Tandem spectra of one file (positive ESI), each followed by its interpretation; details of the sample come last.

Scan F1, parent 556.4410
tall (50-100%): 89.0592 [C4H9O2+]
medium (15-50%): 71.0859 [C5H11+], 85.1003 [C6H13+], 91.0723, 111.1158 [C8H15+], 170.1969, 171.1128, 177.1122 [C8H17O4+], 217.1548, 257.2449, 359.6529, 539.4102
short (0-15%): 134.0878, 481.2029
Call: Likely formula C28H58O9 ([M+NH4]+, ion C28H62NO9+). Class: Organooxygen compounds. (p = 0.98). It comes off at 209 s.
Chance of each structure for C28H58O9 [M+NH4]+: Octaethylene glycol monododecyl ether, CCCCCCCCCCCCOCCOCCOCCOCCOCCOCCOCCOCCO, p=50%; CCCCCCOCCOCCOCCOCCOCCOCCOCCOCCOCCCCCC, p=5%; not listed, p=45%

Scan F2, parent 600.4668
tall (50-100%): 57.0695 [C4H9+], 85.1007 [C6H13+], 89.0590 [C4H9O2+]
medium (15-50%): 69.0706 [C5H9+], 71.0851 [C5H11+], 99.0441, 127.1471 [C9H19+], 133.0848, 177.1139 [C11H15NO+•], 254.1406
short (0-15%): 73.0666, 97.1014 [C7H13+], 117.0912 [C6H13O2+], 472.1151
Call: Level 3: C30H62O10 | [M+NH4]+ | Polidocanol or isomer | C(COCCOCCO)OCCOCCOCCOCCOCCOCCOCCCCCCCCCCCC Chain isomers are possible. (Organic oxygen compounds > Organooxygen compounds). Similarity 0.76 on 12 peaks. It comes off at 253 s.

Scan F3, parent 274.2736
tall (50-100%): 57.0697 [C4H9+], 70.0655 [C4H8N+], 154.8895
medium (15-50%): 63.0211, 128.8721, 199.0269, 202.8893
short (0-15%): 154.9166, 154.9449
Call: Composition C16H36NO2+; not identified further. Class: Fatty Acyls. (p = 0.99). It comes off at 250 s.
Chance of each structure for C16H32O2 [M+NH4]+: Ethyl myristate, CCCCCCCCCCCCCC(=O)OCC, p=30%; Butyl laurate, CCCCCCCCCCCC(=O)OCCCC, p=11%; heptyl 7-methyloctanoate, CCCCCCCOC(=O)CCCCCC(C)C, p=9%; Octyl octanoate, CCCCCCCCOC(=O)CCCCCCC, p=9%; Hexyl decanoate, CCCCCCCCCC(=O)OCCCCCC, p=6%; not listed, p=35%

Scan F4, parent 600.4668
tall (50-100%): 57.0705 [C4H9+], 73.0642 [C4H9O+], 133.0861 [C6H13O3+], 135.0880, 178.1149
medium (15-50%): 58.0710, 83.0844, 104.1052, 174.0667 [C11H10O2+•], 260.1639 [C16H22NO2+], 280.1411, 541.1392
short (0-15%): 133.1125, 280.2627 [C18H34NO+]
Call: Composition C30H66NO10+; not identified further. (p = 0.95). It comes off at 206 s.

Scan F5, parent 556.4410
tall (50-100%): 89.0589 [C4H9O2+], 133.0854 [C6H13O3+], 177.1112 [C8H17O4+]
medium (15-50%): 71.0851 [C5H11+], 87.0443 [C4H7O2+], 99.1141, 110.0715, 170.1977, 257.2469 [C16H33O2+], 495.3870 [C26H55O8+ (loss of C2H7NO)], 541.4294
short (0-15%): 85.1007 [C6H13+], 97.1020 [C7H13+], 239.1457
Call: Likely formula C28H58O9 ([M+NH4]+, ion C28H62NO9+). Class: Organooxygen compounds. (p = 0.99). It comes off at 236 s.
Chance of each structure for C28H58O9 [M+NH4]+: Octaethylene glycol monododecyl ether, CCCCCCCCCCCCOCCOCCOCCOCCOCCOCCOCCOCCO, p=50%; not listed, p=50%

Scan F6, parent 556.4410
tall (50-100%): 57.0693 [C4H9+], 85.1009 [C6H13+], 89.0591 [C4H9O2+]
medium (15-50%): 133.0837, 171.1021 [C9H15O3+], 241.1544, 358.6709, 396.8336, 409.1734
short (0-15%): 117.0911 [C6H13O2+], 197.1285, 497.2372
Call: Likely formula C28H58O9 ([M+NH4]+, ion C28H62NO9+). Class: Organooxygen compounds. (p = 1.00). It comes off at 183 s.
Chance of each structure for C28H58O9 [M+NH4]+: Octaethylene glycol monododecyl ether, CCCCCCCCCCCCOCCOCCOCCOCCOCCOCCOCCOCCO, p=45%; CCCCCCOCCOCCOCCOCCOCCOCCOCCOCCOCCCCCC, p=5%; CCCCCCCOCCOCCOCCOCCOCCOCCOCCOCCOCCCCC, p=3%; not listed, p=47%

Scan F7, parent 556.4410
tall (50-100%): 133.0855 [C6H13O3+]
medium (15-50%): 87.0427, 89.0603 [C4H9O2+], 177.1123 [C8H17O4+]
short (0-15%): 58.0733, 85.1003 [C6H13+], 117.0878, 134.0880, 301.2708, 371.2218, 452.3629, 467.3232, 479.3371, 539.4139 [C28H59O9+ (loss of NH3)]
Call: Likely formula C28H58O9 ([M+NH4]+, ion C28H62NO9+). Class: Organooxygen compounds. (p = 0.96). It comes off at 236 s.
Chance of each structure for C28H58O9 [M+NH4]+: Octaethylene glycol monododecyl ether, CCCCCCCCCCCCOCCOCCOCCOCCOCCOCCOCCOCCO, p=50%; CCCCCCOCCOCCOCCOCCOCCOCCOCCOCCOCCCCCC, p=4%; not listed, p=46%

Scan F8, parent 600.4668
tall (50-100%): 85.1004 [C6H13+], 89.0598 [C4H9O2+]
medium (15-50%): 90.0622, 125.1290, 133.0839, 289.1682, 584.4478, 600.4633 [C30H66NO10+ (precursor)]
short (0-15%): 92.0656, 169.1998, 177.1102, 257.2480 [C16H33O2+], 345.3033, 586.3809
Call: [M+NH4]+ of C30H62O10: Polidocanol, CCCCCCCCCCCCOCCOCCOCCOCCOCCOCCOCCOCCOCCO, or an isomer much like it. Class: Organooxygen compounds. (p = 1.00). It comes off at 182 s.
Chance of each structure for C30H62O10 [M+NH4]+: Polidocanol, CCCCCCCCCCCCOCCOCCOCCOCCOCCOCCOCCOCCOCCO, p=44%; CCCCCCOCCOCCOCCOCCOCCOCCOCCOCCOCCOCCCCCC, p=9%; not listed, p=47%

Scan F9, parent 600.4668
tall (50-100%): 73.0638 [C4H9O+], 85.1006 [C6H13+], 89.0595 [C4H9O2+], 112.1109
medium (15-50%): 57.0321, 69.0710, 72.0883, 83.0849 [C6H11+], 90.0624, 97.1005 [C7H13+], 133.0870, 270.2798 [C17H36NO+], 287.1044, 460.3614
Call: Composition C30H66NO10+; not identified further. Class: Organooxygen compounds. (p = 1.00). It comes off at 223 s.

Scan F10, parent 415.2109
tall (50-100%): 119.0854 [C9H11+]
medium (15-50%): 84.0903, 99.0443 [C5H7O2+], 107.0853 [C8H11+]
short (0-15%): 69.0698 [C5H9+], 77.0387 [C6H5+], 117.0693 [C9H9+], 124.0542, 135.0796 [C9H11O+], 151.0886, 187.1077, 231.1459, 242.8623, 397.1095
Call: Composition C24H31O6+; not identified further. (p = 0.91). It comes off at 189 s.
Chance of each structure: COCC(Cc1ccc(OC)c(OC)c1)C(COC)Cc1cc(OC)c2c(c1)OCO2 as [M+H-H2O]+, p=8%; Dimethyldibenzylidene sorbitol, Cc1ccc(C2OC3COC(c4ccc(C)c(C)c4)OC3C(C(O)CO)O2)cc1C as [M+H]+, p=4%; not listed, p=88%

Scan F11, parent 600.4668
tall (50-100%): 57.0696 [C4H9+], 71.0865, 89.0604 [C4H9O2+]
medium (15-50%): 99.1174 [C7H15+], 102.0665, 113.1332 [C8H17+], 133.0874, 524.7675
short (0-15%): 103.0725, 233.1539 [C15H21O2+], 371.1486, 436.8070, 511.8071, 553.8549
Call: [M+NH4]+ of C30H62O10: Polidocanol, CCCCCCCCCCCCOCCOCCOCCOCCOCCOCCOCCOCCOCCO, or an isomer much like it. Class: Organooxygen compounds. (p = 1.00). It comes off at 187 s.
Chance of each structure for C30H62O10 [M+NH4]+: Polidocanol, CCCCCCCCCCCCOCCOCCOCCOCCOCCOCCOCCOCCOCCO, p=44%; not listed, p=56%

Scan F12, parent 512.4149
tall (50-100%): 57.0701 [C4H9+]
medium (15-50%): 73.0277 [C3H5O2+], 73.0659, 85.1016 [C6H13+], 87.0455, 89.0598 [C4H9O2+], 133.0843
short (0-15%): 71.0837, 110.1067, 111.1225, 512.4202 [C26H58NO8+ (precursor)]
Call: Likely formula C26H54O8 ([M+NH4]+, ion C26H58NO8+). Class: Organooxygen compounds. (p = 0.93). It comes off at 247 s.
Chance of each structure for C26H54O8 [M+NH4]+: Dodecylheptaglycol, CCCCCCCCCCCCOCCOCCOCCOCCOCCOCCOCCO, p=53%; not listed, p=47%

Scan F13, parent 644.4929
tall (50-100%): 57.0690 [C4H9+], 89.0593 [C4H9O2+], 99.0438 [C5H7O2+], 133.0854 [C6H13O3+], 134.0875
medium (15-50%): 71.0851 [C5H11+], 85.1011 [C6H13+], 87.0421, 91.0757 [C4H11O2+]
short (0-15%): 71.0485 [C4H7O+], 87.0530, 90.9752
Call: Likely formula C32H66O11 ([M+NH4]+, ion C32H70NO11+). Class: Organooxygen compounds. (p = 0.92). It comes off at 233 s.
Chance of each structure for C32H66O11 [M+NH4]+: CCCCCCCCCCCCOCCOCCOCCOCCOCCOCCOCCOCCOCCOCCO, p=51%; not listed, p=49%

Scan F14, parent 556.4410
tall (50-100%): 89.0600 [C4H9O2+], 133.0859 [C6H13O3+]
medium (15-50%): 57.0697 [C4H9+], 72.0887, 73.0659, 84.0876, 100.1200, 371.2255 [C16H35O9+ (loss of C12H27N)], 539.4182, 540.4119 [C27H58NO9+ (loss of CH4)], 541.4285
short (0-15%): 69.0681, 265.1623, 541.2921
Call: Likely formula C28H58O9 ([M+NH4]+, ion C28H62NO9+). Class: Organooxygen compounds. (p = 1.00). It comes off at 201 s.
Chance of each structure for C28H58O9 [M+NH4]+: Octaethylene glycol monododecyl ether, CCCCCCCCCCCCOCCOCCOCCOCCOCCOCCOCCOCCO, p=50%; CCCCCCOCCOCCOCCOCCOCCOCCOCCOCCOCCCCCC, p=11%; not listed, p=39%

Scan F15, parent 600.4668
tall (50-100%): 89.0592 [C4H9O2+], 133.0853 [C6H13O3+]
medium (15-50%): 71.0864 [C5H11+], 177.1109, 199.1305, 201.0898 [C13H13O2+], 221.1358, 257.2475 [C16H33O2+], 504.3030, 539.4243, 583.4489, 584.4396 [C29H62NO10+ (loss of CH4)], 600.4680 [C30H66NO10+ (precursor)]
short (0-15%): 110.0667
Call: Composition C30H66NO10+; not identified further. Class: Organooxygen compounds. (p = 1.00). It comes off at 253 s.

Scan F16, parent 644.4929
tall (50-100%): 89.0591 [C4H9O2+]
medium (15-50%): 57.0700 [C4H9+], 71.0850 [C5H11+], 117.0912 [C6H13O2+]
short (0-15%): 73.0632, 87.0461, 89.1020, 113.0581, 133.0848, 249.8316
Call: Likely formula C32H66O11 ([M+NH4]+, ion C32H70NO11+). Class: Organooxygen compounds. (p = 0.95). It comes off at 254 s.
Chance of each structure for C32H66O11 [M+NH4]+: CCCCCCCCCCCCOCCOCCOCCOCCOCCOCCOCCOCCOCCOCCO, p=53%; not listed, p=47%

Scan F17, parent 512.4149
tall (50-100%): 57.0705 [C4H9+], 69.0715, 71.0852 [C5H11+], 73.0661, 89.0599 [C4H9O2+]
medium (15-50%): 59.0494 [C3H7O+], 99.1164 [C7H15+]
short (0-15%): 69.0954, 133.0874, 213.1475 [C12H21O3+]
Call: Likely formula C26H54O8 ([M+NH4]+, ion C26H58NO8+). Class: Organooxygen compounds. (p = 0.92). It comes off at 215 s.
Chance of each structure for C26H54O8 [M+NH4]+: CCCCCCCCOCC(C)OCC(C)OCC(C)OCC(C)OCCOCCOCCO (in silico), p=18%; Dodecylheptaglycol, CCCCCCCCCCCCOCCOCCOCCOCCOCCOCCOCCO, p=5%; not listed, p=77%

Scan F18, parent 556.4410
tall (50-100%): 89.0589 [C4H9O2+], 133.0861 [C6H13O3+]
medium (15-50%): 71.0854 [C5H11+], 85.0998, 111.1166 [C8H15+], 134.0841, 169.1057, 177.1103, 257.2473 [C16H33O2+], 327.1981, 371.2255 [C16H35O9+ (loss of C12H27N)], 540.4111 [C27H58NO9+ (loss of CH4)]
short (0-15%): 161.1171 [C8H17O3+], 169.1918
Call: Likely formula C28H58O9 ([M+NH4]+, ion C28H62NO9+). Class: Organooxygen compounds. (p = 1.00). It comes off at 183 s.
Chance of each structure for C28H58O9 [M+NH4]+: Octaethylene glycol monododecyl ether, CCCCCCCCCCCCOCCOCCOCCOCCOCCOCCOCCOCCO, p=45%; CCCCCCCOCCOCCOCCOCCOCCOCCOCCOCCOCCCCC, p=6%; CCCCCCOCCOCCOCCOCCOCCOCCOCCOCCOCCCCCC, p=3%; not listed, p=46%

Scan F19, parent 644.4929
tall (50-100%): 89.0599 [C4H9O2+]
medium (15-50%): 57.0696 [C4H9+], 71.0851 [C5H11+], 73.0639 [C4H9O+], 85.1019 [C6H13+], 90.0616, 340.0848, 385.1397
short (0-15%): 133.0811, 338.0358, 452.7598, 455.2699, 603.2841
Call: Likely formula C32H66O11 ([M+NH4]+, ion C32H70NO11+). Class: Organooxygen compounds. (p = 0.94). It comes off at 242 s.
Chance of each structure for C32H66O11 [M+NH4]+: CCCCCCCCCCCCOCCOCCOCCOCCOCCOCCOCCOCCOCCOCCO, p=52%; not listed, p=48%

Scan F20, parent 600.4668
tall (50-100%): 89.0600 [C4H9O2+]
medium (15-50%): 57.0688, 58.0739, 71.0850 [C5H11+], 87.0449 [C4H7O2+], 117.0903 [C6H13O2+], 133.0879 [C9H11N+•]
short (0-15%): 101.0585, 178.1125, 216.0861, 333.1297, 566.3560
Call: Tentative: Polidocanol (C30H62O10, [M+NH4]+), CCCCCCCCCCCCOCCOCCOCCOCCOCCOCCOCCOCCOCCO, or a close isomer. Branching and double-bond position are not determined by this spectrum. Belongs to Organooxygen compounds. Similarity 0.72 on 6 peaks. It comes off at 229 s.

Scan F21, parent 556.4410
tall (50-100%): 89.0588 [C4H9O2+], 133.0846, 213.2221 [C14H29O+]
medium (15-50%): 85.1025, 102.0661, 124.0800, 177.1103, 265.1632 [C12H25O6+], 539.4181 [C28H59O9+ (loss of NH3)], 540.4261, 556.4420 [C28H62NO9+ (precursor)]
short (0-15%): 357.1709, 371.2372, 512.7272
Call: Likely formula C28H58O9 ([M+NH4]+, ion C28H62NO9+). Class: Organooxygen compounds. (p = 1.00). It comes off at 187 s.
Chance of each structure for C28H58O9 [M+NH4]+: Octaethylene glycol monododecyl ether, CCCCCCCCCCCCOCCOCCOCCOCCOCCOCCOCCOCCO, p=45%; CCCCCCOCCOCCOCCOCCOCCOCCOCCOCCOCCCCCC, p=7%; not listed, p=48%

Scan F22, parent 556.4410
tall (50-100%): 89.0595 [C4H9O2+]
medium (15-50%): 73.0647 [C4H9O+], 117.0911 [C6H13O2+], 133.0863 [C6H13O3+], 371.2229, 539.4105, 540.4187
short (0-15%): 57.0692 [C4H9+], 71.0852 [C5H11+], 258.2500, 283.1733, 369.2315, 390.2145, 556.4488
Call: Likely formula C28H58O9 ([M+NH4]+, ion C28H62NO9+). Class: Organooxygen compounds. (p = 0.94). It comes off at 212 s.
Chance of each structure for C28H58O9 [M+NH4]+: Octaethylene glycol monododecyl ether, CCCCCCCCCCCCOCCOCCOCCOCCOCCOCCOCCOCCO, p=50%; CCCCCCCOCCOCCOCCOCCOCCOCCOCCOCCOCCCCC, p=8%; CCCCCCOCCOCCOCCOCCOCCOCCOCCOCCOCCCCCC, p=4%; not listed, p=38%

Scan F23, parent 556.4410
tall (50-100%): 71.0858 [C5H11+], 85.1007 [C6H13+]
medium (15-50%): 56.0586, 58.0724, 72.0892, 75.0679, 89.0588 [C4H9O2+], 121.9737
short (0-15%): 57.0691 [C4H9+], 87.0471, 194.0966, 479.8613
Call: Composition C28H62NO9+; not identified further. (p = 0.95). It comes off at 244 s.

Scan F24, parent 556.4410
tall (50-100%): 89.0593 [C4H9O2+]
medium (15-50%): 57.0687, 58.0730, 85.1008 [C6H13+], 99.1154, 364.1987
short (0-15%): 112.0481, 133.0838, 192.1891, 200.9433, 207.1182, 215.1259
Call: Likely formula C28H58O9 ([M+NH4]+, ion C28H62NO9+). Class: Organooxygen compounds. (p = 1.00). It comes off at 204 s.
Chance of each structure for C28H58O9 [M+NH4]+: Octaethylene glycol monododecyl ether, CCCCCCCCCCCCOCCOCCOCCOCCOCCOCCOCCOCCO, p=45%; CCCCCCOCCOCCOCCOCCOCCOCCOCCOCCOCCCCCC, p=7%; CCCCCCCOCCOCCOCCOCCOCCOCCOCCOCCOCCCCC, p=4%; not listed, p=44%

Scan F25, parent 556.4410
tall (50-100%): 89.0600 [C4H9O2+], 133.0853 [C6H13O3+]
medium (15-50%): 73.0640 [C4H9O+], 75.0546, 91.0744 [C4H11O2+], 117.0910 [C6H13O2+], 134.0889, 177.1106, 257.2491, 283.2617 [C18H35O2+], 301.2836, 328.2877, 371.2299, 539.4095
Call: Likely formula C28H58O9 ([M+NH4]+, ion C28H62NO9+). Class: Organooxygen compounds. (p = 1.00). It comes off at 208 s.
Chance of each structure for C28H58O9 [M+NH4]+: Octaethylene glycol monododecyl ether, CCCCCCCCCCCCOCCOCCOCCOCCOCCOCCOCCOCCO, p=50%; CCCCCCOCCOCCOCCOCCOCCOCCOCCOCCOCCCCCC, p=4%; not listed, p=46%

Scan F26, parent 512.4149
tall (50-100%): 71.0854 [C5H11+], 89.0591 [C4H9O2+], 133.0844
medium (15-50%): 87.0426, 99.1159 [C7H15+], 100.1170, 117.0897, 177.1146 [C11H15NO+•], 257.2485 [C16H33O2+], 309.1888, 495.3823, 496.3881
short (0-15%): 221.1355, 265.1600
Call: Composition C26H58NO8+; not identified further. (p = 0.96). It comes off at 200 s.

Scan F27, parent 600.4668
tall (50-100%): 89.0590 [C4H9O2+], 90.0602, 113.0587 [C6H9O2+], 117.0917 [C6H13O2+], 124.0835, 133.0851 [C6H13O3+], 177.1104, 299.1104
medium (15-50%): 213.2199, 257.2477 [C16H33O2+], 415.2555 [C18H39O10+ (loss of C12H27N)], 583.4410 [C30H63O10+ (loss of NH3)], 584.4340 [C29H62NO10+ (loss of CH4)], 586.7368
Call: Composition C30H66NO10+; not identified further. Class: Organooxygen compounds. (p = 1.00). It comes off at 187 s.

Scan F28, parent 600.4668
tall (50-100%): 57.0697 [C4H9+]
medium (15-50%): 55.0551 [C4H7+], 71.0858 [C5H11+], 73.0282 [C3H5O2+], 87.0444 [C4H7O2+], 89.0588 [C4H9O2+], 142.9413, 181.0978, 376.8020
short (0-15%): 85.0143, 85.1002 [C6H13+], 162.9441, 284.9286, 334.3721
Call: [M+NH4]+ of C30H62O10: Polidocanol, CCCCCCCCCCCCOCCOCCOCCOCCOCCOCCOCCOCCOCCO, or an isomer much like it. Class: Organooxygen compounds. (p = 1.00). It comes off at 249 s.
Chance of each structure for C30H62O10 [M+NH4]+: Polidocanol, CCCCCCCCCCCCOCCOCCOCCOCCOCCOCCOCCOCCOCCO, p=44%; CCCCCCCCOCCOCCOCCOCCOCCOCCOCCOCCOCCOCCCC, p=10%; CCCCCCCCCCCCC(O)COCCOCCOCCOCCOCCOCCOCCOCCO, p=4%; not listed, p=42%

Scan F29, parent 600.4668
tall (50-100%): 71.0860 [C5H11+], 89.0593 [C4H9O2+]
medium (15-50%): 57.0712, 64.9763, 70.0736, 83.0865, 87.0421, 133.0853 [C6H13O3+], 177.1116 [C8H17O4+]
short (0-15%): 73.0644 [C4H9O+], 85.1004 [C6H13+], 99.1171 [C7H15+], 117.0907 [C6H13O2+], 511.3036
Call: C30H62O10, [M+NH4]+: Polidocanol or an isomer (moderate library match). CCCCCCCCCCCCOCCOCCOCCOCCOCCOCCOCCOCCOCCO Chain, branch and double-bond positions are not determined. Belongs to Organic oxygen compounds > Organooxygen compounds. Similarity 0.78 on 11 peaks. It comes off at 220 s.

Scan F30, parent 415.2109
tall (50-100%): 91.0542 [C7H7+], 119.0853 [C9H11+]
medium (15-50%): 55.0527, 56.9638, 57.0335 [C3H5O+], 79.0540 [C6H7+], 103.0544 [C8H7+], 107.0851 [C8H11+], 117.0689 [C9H9+], 120.0882, 133.0995, 211.0376 [C13H7O3+]
short (0-15%): 178.8413, 291.8000
Call: Composition C24H31O6+; not identified further. (p = 0.91). It comes off at 233 s.
Chance of each structure for C24H32O7 [M+H-H2O]+: Schizandrin, COc1cc2c(c(OC)c1OC)-c1c(cc(OC)c(OC)c1OC)CC(C)(O)C(C)C2, p=11%; not listed, p=89%

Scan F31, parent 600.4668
tall (50-100%): 89.0596 [C4H9O2+]
medium (15-50%): 57.0701 [C4H9+], 72.0896, 73.0277 [C3H5O2+], 133.0855 [C6H13O3+]
short (0-15%): 55.0548, 117.0919 [C6H13O2+], 161.0593 [C10H9O2+], 177.1154 [C11H15NO+•], 268.1617, 380.9077, 468.0973
Call: [M+NH4]+ of C30H62O10: Polidocanol, CCCCCCCCCCCCOCCOCCOCCOCCOCCOCCOCCOCCOCCO, or an isomer much like it. Class: Organooxygen compounds. (p = 0.93). It comes off at 221 s.
Chance of each structure for C30H62O10 [M+NH4]+: Polidocanol, CCCCCCCCCCCCOCCOCCOCCOCCOCCOCCOCCOCCOCCO, p=41%; not listed, p=59%

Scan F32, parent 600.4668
tall (50-100%): 89.0597 [C4H9O2+]
medium (15-50%): 57.0696 [C4H9+], 90.0630, 91.0751 [C4H11O2+], 97.0999, 133.0839, 192.1432, 196.9596, 559.2497
short (0-15%): 85.1098, 277.0950, 292.8144, 330.2616
Call: [M+NH4]+ of C30H62O10: Polidocanol, CCCCCCCCCCCCOCCOCCOCCOCCOCCOCCOCCOCCOCCO, or an isomer much like it. Class: Organooxygen compounds. (p = 1.00). It comes off at 185 s.
Chance of each structure for C30H62O10 [M+NH4]+: Polidocanol, CCCCCCCCCCCCOCCOCCOCCOCCOCCOCCOCCOCCOCCO, p=44%; CCCCCCOCCOCCOCCOCCOCCOCCOCCOCCOCCOCCCCCC, p=10%; CCCCCCCCOCCOCCOCCOCCOCCOCCOCCOCCOCCOCCCC, p=7%; CCCCCCCCCCCCC(O)COCCOCCOCCOCCOCCOCCOCCOCCO, p=3%; not listed, p=36%

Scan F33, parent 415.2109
tall (50-100%): 91.0540 [C7H7+], 119.0847 [C9H11+]
medium (15-50%): 79.0547 [C6H7+], 107.0865, 118.0726, 118.9440, 123.8912, 141.0674
short (0-15%): 77.0381 [C6H5+], 103.0513, 117.0680, 158.8983, 175.0947, 248.8241
Call: Composition C24H31O6+; not identified further. (p = 0.93). It comes off at 215 s.
Chance of each structure: Schizandrin, COc1cc2c(c(OC)c1OC)-c1c(cc(OC)c(OC)c1OC)CC(C)(O)C(C)C2 as [M+H-H2O]+, p=24%; CCc1ccc(C2OC3COC(c4ccc(CC)cc4)OC3C(C(O)CO)O2)cc1 as [M+H]+, p=9%; not listed, p=67%

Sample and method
Acquired on: 6545 Q-TOF LC/MS
Method: Agilent 6545 Q-TOF LC/MS
Run type: blank
Data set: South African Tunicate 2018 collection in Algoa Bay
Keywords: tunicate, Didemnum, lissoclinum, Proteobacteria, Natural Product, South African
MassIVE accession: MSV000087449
